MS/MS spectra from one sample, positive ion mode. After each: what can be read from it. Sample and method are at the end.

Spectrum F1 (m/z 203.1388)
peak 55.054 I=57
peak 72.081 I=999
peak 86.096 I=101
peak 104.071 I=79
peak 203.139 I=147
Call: Ion formula C9H19N2O3+; adduct and structure open. CE 30.
Fragment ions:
- 203.139: C9H19N2O3+ (precursor)
- 104.071: C4H10NO2+ (C5H9NO lost)
- 86.096: C5H12N+
- 72.081: C4H10N+
- 55.054: C4H7+

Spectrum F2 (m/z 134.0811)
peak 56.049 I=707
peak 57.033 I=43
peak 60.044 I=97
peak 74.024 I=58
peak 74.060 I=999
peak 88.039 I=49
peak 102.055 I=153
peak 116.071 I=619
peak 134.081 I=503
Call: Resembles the [M+H]+ spectrum of threonine (CC(O)C(N)C(=O)O, m/z 120.0655); the precursor differs by +CH2. That gives C5H11NO3 ([M+H]+). Most simply one more CH2 (methylated form or homolog), position undetermined. The link is tentative. CE 30.
Fragment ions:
- 134.081: C5H12NO3+ (precursor)
- 116.071: C5H10NO2+ (H2O lost)
- 102.055: C4H8NO2+ (CH4O lost)
- 88.039: C3H6NO2+ (C2H6O lost)
- 74.060: C3H8NO+ (C2H4O2 lost)
- 74.024: C2H4NO2+ (C3H8O lost)
- 60.044: C2H6NO+ (C3H6O2 lost)
- 57.033: C3H5O+ (C2H7NO2 lost)
- 56.049: C3H6N+ (C2H6O3 lost)

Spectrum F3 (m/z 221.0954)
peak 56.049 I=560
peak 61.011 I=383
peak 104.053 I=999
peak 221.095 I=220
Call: C8H17N2O3S+; most likely C8H16N2O3S as [M+H]+. No structure assigned. Likely class: Carboxylic acids and derivatives. CE 30.
Chance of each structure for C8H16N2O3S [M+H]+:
- H-Met-Ala-OH, CSCCC(N)C(=O)NC(C)C(=O)O 43%
- Alanyl-methionine, CSCCC(NC(=O)C(C)N)C(=O)O 21%
- not listed 36%
Fragment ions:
- 221.095: C8H17N2O3S+ (precursor)
- 104.053: C4H10NS+
- 61.011: C2H5S+
- 56.049: C3H6N+

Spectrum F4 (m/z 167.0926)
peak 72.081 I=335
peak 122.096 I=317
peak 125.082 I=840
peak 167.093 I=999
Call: C7H11N4O+; most likely C7H10N4O as [M+H]+. No structure assigned. CE 30.
Chance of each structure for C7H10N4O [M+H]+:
- CC(=O)Nc1ncc(C)c(N)n1 (in silico) 12%
- CC(=O)Nc1nnc(C)c(C)n1 (in silico) 7%
- not listed 81%
Fragment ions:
- 167.093: C7H11N4O+ (precursor)
- 125.082: C5H9N4+ (C2H2O lost)
- 72.081: C4H10N+ (C3HN3O lost)

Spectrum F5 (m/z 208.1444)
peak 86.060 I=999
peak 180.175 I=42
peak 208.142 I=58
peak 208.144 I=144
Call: C11H18N3O+; most likely C11H17N3O as [M+H]+. No structure assigned. CE 30.
Chance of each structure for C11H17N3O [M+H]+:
- meobentine, CN=C(NC)NCc1ccc(OC)cc1 11%
- not listed 89%
Fragment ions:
- 208.144: C11H18N3O+ (precursor)
- 208.142: C11H18N3O+ (precursor)
- 86.060: C4H8NO+

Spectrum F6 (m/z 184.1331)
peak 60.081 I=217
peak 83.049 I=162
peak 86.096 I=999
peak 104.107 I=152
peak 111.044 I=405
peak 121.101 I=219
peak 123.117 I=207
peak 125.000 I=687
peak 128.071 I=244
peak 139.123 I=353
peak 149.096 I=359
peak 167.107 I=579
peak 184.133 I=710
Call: Ion formula C10H18NO2+; adduct and structure open. CE 30.
Fragment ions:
- 184.133: C10H18NO2+ (precursor)
- 167.107: C10H15O2+ (NH3 lost)
- 149.096: C10H13O+ (H2O + NH3 lost)
- 128.071: C6H10NO2+ (C4H8 lost)
- 123.117: C9H15+ (CH3NO2 lost)
- 121.101: C9H13+ (CH5NO2 lost)
- 111.044: C6H7O2+ (C4H11N lost)
- 104.107: C5H14NO+ (C5H4O lost)
- 86.096: C5H12N+ (C5H6O2 lost)
- 83.049: C5H7O+
- 60.081: C3H10N+

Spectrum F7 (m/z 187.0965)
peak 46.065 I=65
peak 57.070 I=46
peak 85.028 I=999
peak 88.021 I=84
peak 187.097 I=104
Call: Ion formula C9H15O4+; adduct and structure open. CE 30.
Chance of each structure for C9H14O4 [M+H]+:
- (5-oxooxolan-3-yl) 3-methylbutanoate, CC(C)CC(=O)OC1COC(=O)C1 18%
- (5-oxooxolan-3-yl) 2-methylbutanoate, CCC(C)C(=O)OC1COC(=O)C1 4%
- (5-oxooxolan-3-yl) pentanoate, CCCCC(=O)OC1COC(=O)C1 3%
- not listed 75%
Fragment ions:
- 187.097: C9H15O4+ (precursor)
- 85.028: C4H5O2+
- 57.070: C4H9+

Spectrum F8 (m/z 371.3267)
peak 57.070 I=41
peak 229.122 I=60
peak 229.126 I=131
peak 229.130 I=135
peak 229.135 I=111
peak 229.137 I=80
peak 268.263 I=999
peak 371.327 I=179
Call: Ion formula C21H43N2O3+; adduct and structure open. CE 30.
Fragment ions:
- 371.327: C21H43N2O3+ (precursor)
- 268.263: C17H34NO+
- 57.070: C4H9+

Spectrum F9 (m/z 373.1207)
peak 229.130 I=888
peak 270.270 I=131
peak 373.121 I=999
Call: No annotation. CE 30.

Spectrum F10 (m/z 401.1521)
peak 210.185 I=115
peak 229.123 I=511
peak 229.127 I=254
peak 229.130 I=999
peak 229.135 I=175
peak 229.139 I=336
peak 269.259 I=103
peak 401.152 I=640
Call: Not annotated. CE 30.

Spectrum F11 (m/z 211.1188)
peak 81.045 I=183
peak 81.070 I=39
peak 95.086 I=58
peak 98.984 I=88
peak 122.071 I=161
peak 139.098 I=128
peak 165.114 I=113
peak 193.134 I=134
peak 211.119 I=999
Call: C9H15N4O2+; most likely C9H14N4O2 as [M+H]+. No structure assigned. CE 30.
Chance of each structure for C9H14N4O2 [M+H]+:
- Cc1ncc(CNC(=O)C(C)O)c(N)n1 (in silico) 19%
- not listed 81%
Fragment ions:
- 211.119: C9H15N4O2+ (precursor)
- 165.114: C8H13N4+ (CH2O2 lost)
- 139.098: C6H11N4+ (C3H4O2 lost)
- 122.071: C6H8N3+ (C3H7NO2 lost)
- 95.086: C7H11+
- 81.070: C6H9+
- 81.045: C4H5N2+

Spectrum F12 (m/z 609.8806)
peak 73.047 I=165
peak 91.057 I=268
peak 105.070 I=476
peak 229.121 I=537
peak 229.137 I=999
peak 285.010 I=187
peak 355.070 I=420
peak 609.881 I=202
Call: No confident match or formula. CE 30.

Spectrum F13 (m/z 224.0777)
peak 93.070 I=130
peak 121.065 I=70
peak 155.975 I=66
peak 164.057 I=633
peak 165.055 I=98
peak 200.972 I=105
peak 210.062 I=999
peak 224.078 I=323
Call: C8H10N5O3+; most likely C8H9N5O3 as [M+H]+. No structure assigned. CE 30.
Fragment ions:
- 224.078: C8H10N5O3+ (precursor)
- 210.062: C7H8N5O3+ (CH2 lost)
- 164.057: C6H6N5O+ (C2H4O2 lost)

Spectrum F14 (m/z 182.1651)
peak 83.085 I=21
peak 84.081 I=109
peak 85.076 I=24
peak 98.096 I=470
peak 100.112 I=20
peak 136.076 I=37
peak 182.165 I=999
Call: C10H20N3+; most likely C10H19N3 as [M+H]+. No structure assigned. CE 30.
Chance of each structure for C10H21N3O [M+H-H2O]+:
- Diethylcarbamazine, CCN(CC)C(=O)N1CCN(C)CC1 18%
- not listed 82%
Fragment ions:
- 182.165: C10H20N3+ (precursor)
- 100.112: C6H14N+ (C4H6N2 lost)
- 98.096: C6H12N+ (C4H8N2 lost)
- 85.076: C4H9N2+ (C6H11N lost)
- 84.081: C5H10N+ (C5H10N2 lost)
- 83.085: C6H11+ (C4H9N3 lost)

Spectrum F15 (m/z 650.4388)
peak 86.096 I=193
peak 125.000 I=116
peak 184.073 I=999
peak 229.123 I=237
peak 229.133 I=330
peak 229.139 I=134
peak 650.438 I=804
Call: Ion formula C33H65NO9P+; adduct and structure open. Likely class: Glycerophospholipids. CE 30.
Fragment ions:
- 650.438: C33H65NO9P+ (precursor)
- 184.073: C5H15NO4P+
- 125.000: C2H6O4P+
- 86.096: C5H12N+

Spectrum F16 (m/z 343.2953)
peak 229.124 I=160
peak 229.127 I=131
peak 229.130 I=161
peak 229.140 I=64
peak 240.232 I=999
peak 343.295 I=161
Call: Ion formula C19H39N2O3+; adduct and structure open. Likely class: Carboxylic acids and derivatives. CE 30.
Fragment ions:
- 343.295: C19H39N2O3+ (precursor)
- 240.232: C15H30NO+

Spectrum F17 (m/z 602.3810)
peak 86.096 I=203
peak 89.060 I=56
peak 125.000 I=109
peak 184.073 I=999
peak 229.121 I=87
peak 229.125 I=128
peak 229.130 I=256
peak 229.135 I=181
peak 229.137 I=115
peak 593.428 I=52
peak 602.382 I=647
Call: Best ion formula, uncertain: C31H57NO8P+. CE 30.
Fragment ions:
- 602.382: C31H57NO8P+ (precursor)
- 184.073: C5H15NO4P+
- 125.000: C2H6O4P+
- 86.096: C5H12N+

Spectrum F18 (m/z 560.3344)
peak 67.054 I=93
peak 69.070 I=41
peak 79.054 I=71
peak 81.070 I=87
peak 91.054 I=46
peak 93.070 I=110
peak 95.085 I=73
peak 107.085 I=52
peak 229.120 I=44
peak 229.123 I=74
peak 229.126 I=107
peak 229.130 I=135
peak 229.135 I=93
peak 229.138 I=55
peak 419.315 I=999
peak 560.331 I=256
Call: C28H51NO8P+; most likely C28H50NO8P as [M+H]+. No structure assigned. CE 30.
Fragment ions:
- 560.331: C28H51NO8P+ (precursor)
- 419.315: C26H43O4+
- 107.085: C8H11+
- 95.085: C7H11+
- 93.070: C7H9+
- 91.054: C7H7+
- 81.070: C6H9+
- 79.054: C6H7+
- 69.070: C5H9+
- 67.054: C5H7+
